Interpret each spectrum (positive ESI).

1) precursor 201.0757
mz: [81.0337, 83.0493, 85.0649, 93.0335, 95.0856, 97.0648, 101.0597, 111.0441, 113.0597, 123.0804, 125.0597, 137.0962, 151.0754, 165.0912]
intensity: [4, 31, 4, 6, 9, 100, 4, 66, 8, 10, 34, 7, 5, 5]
label: ["C5H5O+ (loss of C4H8O4)", "C5H7O+ (loss of C4H6O4)", "C5H9O+ (loss of C4H4O4)", "C6H5O+ (loss of C3H8O4)", "C7H11+ (loss of C2H2O5)", "C6H9O+ (loss of C3H4O4)", null, "C6H7O2+ (loss of C3H6O3)", "C6H9O2+ (loss of C3H4O3)", "C8H11O+ (loss of CH2O4)", "C7H9O2+ (loss of C2H4O3)", null, null, null]
Interpretation: The ion is C9H13O5+. Observed at 4.2 min.

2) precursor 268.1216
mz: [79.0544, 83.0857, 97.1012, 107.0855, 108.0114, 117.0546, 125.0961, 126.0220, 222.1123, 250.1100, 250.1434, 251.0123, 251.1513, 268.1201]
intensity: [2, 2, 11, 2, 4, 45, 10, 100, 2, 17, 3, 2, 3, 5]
label: [null, null, "C7H13+ (loss of C3H9NO5S)", null, "C2H6NO2S+ (loss of C8H16O3)", "C5H9O3+ (loss of C5H13NO2S)", "C8H13O+ (loss of C2H9NO4S)", "C2H8NO3S+ (loss of C8H14O2)", null, "C10H20NO4S+ (loss of H2O)", null, null, null, "C10H22NO5S+ precursor"]
Interpretation: Ion C10H22NO5S+, likely [M+H]+ of C10H21NO5S; structure open. Class: Fatty Acyls. Observed at 4.4 min.

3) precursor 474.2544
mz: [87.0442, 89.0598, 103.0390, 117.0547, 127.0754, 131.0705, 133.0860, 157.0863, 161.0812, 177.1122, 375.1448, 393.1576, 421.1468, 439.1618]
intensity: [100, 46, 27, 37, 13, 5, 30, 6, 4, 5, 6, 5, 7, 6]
label: ["C4H7O2+", "C4H9O2+", "C4H7O3+", "C5H9O3+", "C7H11O2+", "C6H11O3+", "C6H13O3+", "C8H13O3+", "C7H13O4+", "C8H17O4+", null, null, null, null]
Interpretation: Ion C19H40NO12+, likely [M+NH4]+ of C19H36O12; structure open. Observed at 4.8 min.
Candidates for C19H36O12 [M+NH4]+, with the chance of each: COC(=O)COCCOCCOCCOCCOCCOCCOCCOCC(=O)O (0.46); other (0.54)

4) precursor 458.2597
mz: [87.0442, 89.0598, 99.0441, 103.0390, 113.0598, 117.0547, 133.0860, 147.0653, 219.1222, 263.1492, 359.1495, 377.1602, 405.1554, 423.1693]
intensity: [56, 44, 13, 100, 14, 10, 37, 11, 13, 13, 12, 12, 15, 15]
label: ["C4H7O2+", "C4H9O2+", "C5H7O2+", "C4H7O3+", "C6H9O2+", "C5H9O3+", "C6H13O3+", "C6H11O4+", "C10H19O5+", "C12H23O6+ (loss of C7H17NO5)", null, null, null, null]
Interpretation: Ion C19H40NO11+, likely [M+NH4]+ of C19H36O11; structure open. Class: Carboxylic acids and derivatives. Observed at 4.9 min.

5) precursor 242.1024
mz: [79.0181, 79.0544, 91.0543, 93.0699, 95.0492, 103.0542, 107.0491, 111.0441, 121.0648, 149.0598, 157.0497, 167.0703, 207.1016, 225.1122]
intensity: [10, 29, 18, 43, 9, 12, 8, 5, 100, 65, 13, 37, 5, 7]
label: ["C5H3O+ (loss of C6H13NO4)", "C6H7+ (loss of C5H9NO5)", "C7H7+ (loss of C4H9NO5)", "C7H9+ (loss of C4H7NO5)", "C6H7O+ (loss of C5H9NO4)", "C8H7+ (loss of C3H9NO5)", "C7H7O+ (loss of C4H9NO4)", "C6H7O2+ (loss of C5H9NO3)", "C8H9O+ (loss of C3H7NO4)", "C9H9O2+ (loss of C2H7NO3)", "C7H9O4+ (loss of C4H7NO)", "C9H11O3+ (loss of C2H5NO2)", null, null]
Interpretation: The ion is C11H16NO5+. Observed at 5.2 min.

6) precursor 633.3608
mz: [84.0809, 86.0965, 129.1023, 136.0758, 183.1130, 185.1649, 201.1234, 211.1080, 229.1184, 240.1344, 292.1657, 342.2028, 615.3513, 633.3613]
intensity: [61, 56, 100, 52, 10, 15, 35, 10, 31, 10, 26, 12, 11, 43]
label: ["C5H10N+", "C5H12N+", "C6H13N2O+", "C8H10NO+", "C9H15N2O2+", "C10H21N2O+", "C9H17N2O3+", "C10H15N2O3+", "C10H17N2O4+", "C11H18N3O3+", "C15H22N3O3+", "C16H28N3O5+", "C31H47N6O7+ (loss of H2O)", "C31H49N6O8+ precursor"]
Interpretation: Ion C31H49N6O8+, likely [M+H]+ of C31H48N6O8; structure open. Class: Carboxylic acids and derivatives. Observed at 5.7 min.

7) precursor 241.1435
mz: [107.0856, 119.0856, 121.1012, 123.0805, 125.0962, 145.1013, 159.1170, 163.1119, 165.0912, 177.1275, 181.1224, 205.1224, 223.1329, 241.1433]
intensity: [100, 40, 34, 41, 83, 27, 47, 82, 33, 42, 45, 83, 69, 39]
label: ["C8H11+ (loss of C5H10O4)", "C9H11+ (loss of C4H10O4)", "C9H13+ (loss of C4H8O4)", "C8H11O+ (loss of C5H10O3)", null, "C11H13+ (loss of C2H8O4)", "C12H15+ (loss of CH6O4)", "C11H15O+ (loss of C2H6O3)", "C10H13O2+ (loss of C3H8O2)", "C12H17O+ (loss of CH2O2 + H2O)", "C11H17O2+ (loss of C2H4O2)", "C13H17O2+ (loss of 2 H2O)", "C13H19O3+ (loss of H2O)", "C13H21O4+ precursor"]
Interpretation: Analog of 12-hydroxyjasmonic acid (O=C(O)CC1CCC(=O)C1CC=CCCO); mass difference +14.0157, +CH2. Ion C13H21O4+, neutral C13H20O4. The link is tentative. Observed at 5.7 min.

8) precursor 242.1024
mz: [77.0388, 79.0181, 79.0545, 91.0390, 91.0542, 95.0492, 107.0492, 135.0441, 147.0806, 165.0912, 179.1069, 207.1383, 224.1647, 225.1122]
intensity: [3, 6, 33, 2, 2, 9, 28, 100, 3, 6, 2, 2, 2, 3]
label: [null, "C5H3O+ (loss of C6H13NO4)", "C6H7+ (loss of C5H9NO5)", null, null, "C6H7O+ (loss of C5H9NO4)", "C7H7O+ (loss of C4H9NO4)", "C8H7O2+ (loss of C3H9NO3)", null, "C10H13O2+ (loss of CH3NO3)", null, null, null, null]
Interpretation: Ion C11H16NO5+, likely [M+NH4]+ of C11H12O5; structure open. Observed at 5.9 min.

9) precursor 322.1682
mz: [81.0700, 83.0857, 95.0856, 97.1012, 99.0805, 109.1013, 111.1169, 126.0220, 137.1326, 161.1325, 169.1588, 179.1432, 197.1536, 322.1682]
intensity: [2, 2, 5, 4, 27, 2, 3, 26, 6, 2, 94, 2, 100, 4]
label: [null, null, "C7H11+", null, "C6H11O+", null, null, "C2H8NO3S+ (loss of C12H20O2)", "C10H17+ (loss of C4H11NO5S)", null, "C11H21O+ (loss of C3H7NO4S)", null, "C12H21O2+ (loss of C2H7NO3S)", "C14H28NO5S+ precursor"]
Interpretation: Ion C14H28NO5S+, likely [M+H]+ of C14H27NO5S; structure open. Observed at 6.3 min.
Candidates for C14H27NO5S [M+H]+, with the chance of each: CCCCCC(=O)CCCCCC(=O)NCCS(=O)(=O)O (in silico) (0.06); CCCCCCCC(=O)CCCC(=O)NCCS(=O)(=O)O (in silico) (0.06); CCCCCCCCC(=O)CCC(=O)NCCS(=O)(=O)O (in silico) (0.04); other (0.84)

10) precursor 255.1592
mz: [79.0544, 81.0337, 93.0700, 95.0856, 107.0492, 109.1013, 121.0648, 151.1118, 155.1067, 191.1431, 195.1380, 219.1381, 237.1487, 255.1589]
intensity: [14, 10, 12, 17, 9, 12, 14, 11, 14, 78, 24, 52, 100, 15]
label: ["C6H7+ (loss of C8H16O4)", null, "C7H9+ (loss of C7H14O4)", "C7H11+ (loss of C7H12O4)", null, "C8H13+ (loss of C6H10O4)", "C8H9O+ (loss of C6H14O3)", "C10H15O+ (loss of C4H8O3)", null, "C13H19O+ (loss of CH2O2 + H2O)", "C12H19O2+ (loss of C2H4O2)", "C14H19O2+ (loss of 2 H2O)", "C14H21O3+ (loss of H2O)", "C14H23O4+ precursor"]
Interpretation: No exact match. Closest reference: Loliolide, CC1(C)CC(O)CC2(C)OC(=O)C=C12 ([M+H]+ 197.1172), shifted by +58.0419 (+C3H6O). Formula C14H22O4, [M+H]+. The link is tentative. Observed at 6.4 min.

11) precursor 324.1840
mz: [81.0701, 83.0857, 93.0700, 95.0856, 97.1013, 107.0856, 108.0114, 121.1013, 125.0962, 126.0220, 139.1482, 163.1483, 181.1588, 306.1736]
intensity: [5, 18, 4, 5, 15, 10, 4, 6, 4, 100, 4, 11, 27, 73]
label: ["C6H9+", "C6H11+", null, "C7H11+", "C7H13+", "C8H11+", null, "C9H13+", "C8H13O+ (loss of C6H17NO4S)", "C2H8NO3S+ (loss of C12H22O2)", null, "C12H19+ (loss of C2H11NO5S)", "C12H21O+ (loss of C2H9NO4S)", "C14H28NO4S+ (loss of H2O)"]
Interpretation: Ion C14H30NO5S+, likely [M+H]+ of C14H29NO5S; structure open. Class: Fatty Acyls. Observed at 6.6 min.

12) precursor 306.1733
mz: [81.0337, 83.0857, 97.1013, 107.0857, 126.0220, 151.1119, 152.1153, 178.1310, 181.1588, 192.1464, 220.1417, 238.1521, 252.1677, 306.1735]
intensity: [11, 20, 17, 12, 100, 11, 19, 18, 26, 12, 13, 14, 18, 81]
label: ["C5H5O+", "C6H11+", "C7H13+", "C8H11+ (loss of C6H17NO4S)", "C2H8NO3S+ (loss of C12H20O)", "C10H15O+ (loss of C4H13NO3S)", null, null, "C12H21O+ (loss of C2H7NO3S)", null, null, null, null, "C14H28NO4S+ precursor"]
Interpretation: The ion is C14H28NO4S+. Another ion of the same compound would help confirm this. Observed at 6.6 min.

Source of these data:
Source given for the study: environmental samples
MS platform: Q Exactive
Study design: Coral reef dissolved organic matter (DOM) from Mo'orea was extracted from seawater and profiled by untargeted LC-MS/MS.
Method: Q Exactive LC-MS/MS, PPL extract
Setting: coral reef, Mo'orea
Material: seawater DOM (PPL extract)
Project: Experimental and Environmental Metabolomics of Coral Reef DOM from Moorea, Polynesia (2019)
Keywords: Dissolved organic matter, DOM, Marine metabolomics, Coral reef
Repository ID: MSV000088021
